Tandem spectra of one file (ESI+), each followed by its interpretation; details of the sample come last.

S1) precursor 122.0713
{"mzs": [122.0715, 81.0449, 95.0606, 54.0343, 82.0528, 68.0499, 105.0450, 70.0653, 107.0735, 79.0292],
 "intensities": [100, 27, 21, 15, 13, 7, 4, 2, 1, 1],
 "annotation": ["C6H8N3+ (precursor)", "C4H5N2+ (loss of C2H3N)", "C5H7N2+ (loss of HCN)", "C3H4N+ (loss of C3H4N2)", "", "C4H6N+ (loss of C2H2N2)", "C6H5N2+ (loss of NH3)", "", "", "C4H3N2+ (loss of C2H5N)"]}
Annotation: Composition C6H8N3+; not identified further. RT = 20.9 min

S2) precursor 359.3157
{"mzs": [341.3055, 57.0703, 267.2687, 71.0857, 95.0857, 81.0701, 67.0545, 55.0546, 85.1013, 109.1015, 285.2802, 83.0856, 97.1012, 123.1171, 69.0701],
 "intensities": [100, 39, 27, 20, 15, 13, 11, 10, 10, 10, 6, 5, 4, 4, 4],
 "annotation": ["C21H41O3+ (loss of H2O)", "C4H9+", "C18H35O+ (loss of C3H8O3)", "C5H11+", "C7H11+", "C6H9+", "C5H7+", "C4H7+", "C6H13+", "C8H13+", "C18H37O2+ (loss of C3H6O2)", "C6H11+", "C7H13+", "C9H15+", "C5H9+"]}
Annotation: Level 3: C21H42O4 | [M+H]+ | MG 18:0 or isomer. RT = 21.0 min

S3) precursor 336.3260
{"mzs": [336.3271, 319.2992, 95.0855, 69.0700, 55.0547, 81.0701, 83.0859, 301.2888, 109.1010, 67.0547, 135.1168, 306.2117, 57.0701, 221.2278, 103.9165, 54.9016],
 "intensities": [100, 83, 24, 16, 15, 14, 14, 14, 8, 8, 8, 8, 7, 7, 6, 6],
 "annotation": ["C22H42NO+ (precursor)", "C22H39O+ (loss of NH3)", "C7H11+", "C5H9+", "C4H7+", "C6H9+", "C6H11+", "C22H37+ (loss of H2O + NH3)", "C8H13+", "C5H7+", "C10H15+", "", "C4H9+", "", "", ""]}
Annotation: Composition C22H42NO+; not identified further. RT = 21.6 min

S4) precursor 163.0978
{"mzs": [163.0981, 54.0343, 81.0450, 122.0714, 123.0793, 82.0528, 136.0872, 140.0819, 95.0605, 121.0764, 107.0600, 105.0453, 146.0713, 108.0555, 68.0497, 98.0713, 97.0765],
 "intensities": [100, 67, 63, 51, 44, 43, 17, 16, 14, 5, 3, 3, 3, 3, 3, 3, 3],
 "annotation": ["C8H11N4+ (precursor)", "C3H4N+", "C4H5N2+ (loss of C4H6N2)", "C6H8N3+ (loss of C2H3N)", "C6H9N3+•", "", "C7H10N3+ (loss of HCN)", "", "C5H7N2+ (loss of C3H4N2)", "C7H9N2+ (loss of CH2N2)", "C6H7N2+ (loss of C2H4N2)", "C6H5N2+ (loss of C2H6N2)", "C8H8N3+ (loss of NH3)", "C5H6N3+ (loss of C3H5N)", "C4H6N+ (loss of C4H5N3)", "C4H8N3+ (loss of C4H3N)", "C5H9N2+ (loss of C3H2N2)"]}
Annotation: Composition C8H11N4+; not identified further. RT = 21.8 min

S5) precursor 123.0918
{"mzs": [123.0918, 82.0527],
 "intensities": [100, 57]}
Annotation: Ion C7H11N2+, likely [M+H]+ of C7H10N2; structure open. RT = 21.8 min

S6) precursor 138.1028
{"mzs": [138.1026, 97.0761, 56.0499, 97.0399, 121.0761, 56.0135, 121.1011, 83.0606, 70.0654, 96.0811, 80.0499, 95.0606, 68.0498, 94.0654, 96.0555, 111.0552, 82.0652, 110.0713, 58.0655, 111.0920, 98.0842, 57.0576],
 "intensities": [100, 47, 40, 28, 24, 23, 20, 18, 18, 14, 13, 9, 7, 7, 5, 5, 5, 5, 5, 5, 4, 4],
 "annotation": ["C7H12N3+ (precursor)", "C5H9N2+ (loss of C2H3N)", "C3H6N+ (loss of C4H6N2)", "", "C7H9N2+ (loss of NH3)", "", "", "C4H7N2+ (loss of C3H5N)", "C4H8N+ (loss of C3H4N2)", "C6H10N+ (loss of CH2N2)", "C5H6N+ (loss of C2H6N2)", "C5H7N2+ (loss of C2H5N)", "C4H6N+ (loss of C3H6N2)", "C6H8N+ (loss of CH4N2)", "C4H6N3+ (loss of C3H6)", "", "C5H8N+ (loss of C2H4N2)", "C5H8N3+ (loss of C2H4)", "C3H8N+ (loss of C4H4N2)", "C6H11N2+ (loss of HCN)", "", ""]}
Annotation: Composition C7H12N3+; not identified further. RT = 21.8 min

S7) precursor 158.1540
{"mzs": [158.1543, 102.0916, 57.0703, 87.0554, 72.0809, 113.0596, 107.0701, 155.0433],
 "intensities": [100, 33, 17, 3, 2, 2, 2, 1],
 "annotation": ["C9H20NO+ (precursor)", "C5H12NO+ (loss of C4H8)", "C4H9+", "", "C4H10N+ (loss of C5H10O)", "", "", ""]}
Annotation: Ion C9H20NO+, likely [M+H]+ of C9H19NO; structure open. RT = 21.9 min

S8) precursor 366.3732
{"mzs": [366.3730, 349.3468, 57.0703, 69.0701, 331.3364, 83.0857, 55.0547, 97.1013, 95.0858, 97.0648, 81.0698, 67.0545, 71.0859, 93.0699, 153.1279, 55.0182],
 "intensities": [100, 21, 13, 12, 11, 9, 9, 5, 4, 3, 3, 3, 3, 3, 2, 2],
 "annotation": ["C24H48NO+ (precursor)", "C24H45O+ (loss of NH3)", "C4H9+", "C5H9+", "C24H43+ (loss of H2O + NH3)", "C6H11+", "C4H7+", "C7H13+", "C7H11+", "C6H9O+", "C6H9+", "C5H7+", "C5H11+", "C7H9+", "C10H17O+", "C3H3O+"]}
Annotation: Composition C24H48NO+; not identified further. RT = 21.9 min

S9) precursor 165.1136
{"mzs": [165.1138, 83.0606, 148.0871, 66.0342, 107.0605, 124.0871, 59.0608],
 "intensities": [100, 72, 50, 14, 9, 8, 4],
 "annotation": ["C8H13N4+ (precursor)", "C4H7N2+ (loss of C4H6N2)", "C8H10N3+ (loss of NH3)", "C4H4N+ (loss of C4H9N3)", "C6H7N2+ (loss of C2H6N2)", "C6H10N3+ (loss of C2H3N)", "C2H7N2+"]}
Annotation: Composition C8H13N4+; not identified further. RT = 22.7 min

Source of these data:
Source: Camellia sinensis
Acquired on: Thermo Q-Exactive Focus
Sample: material: dark tea leaves
Study: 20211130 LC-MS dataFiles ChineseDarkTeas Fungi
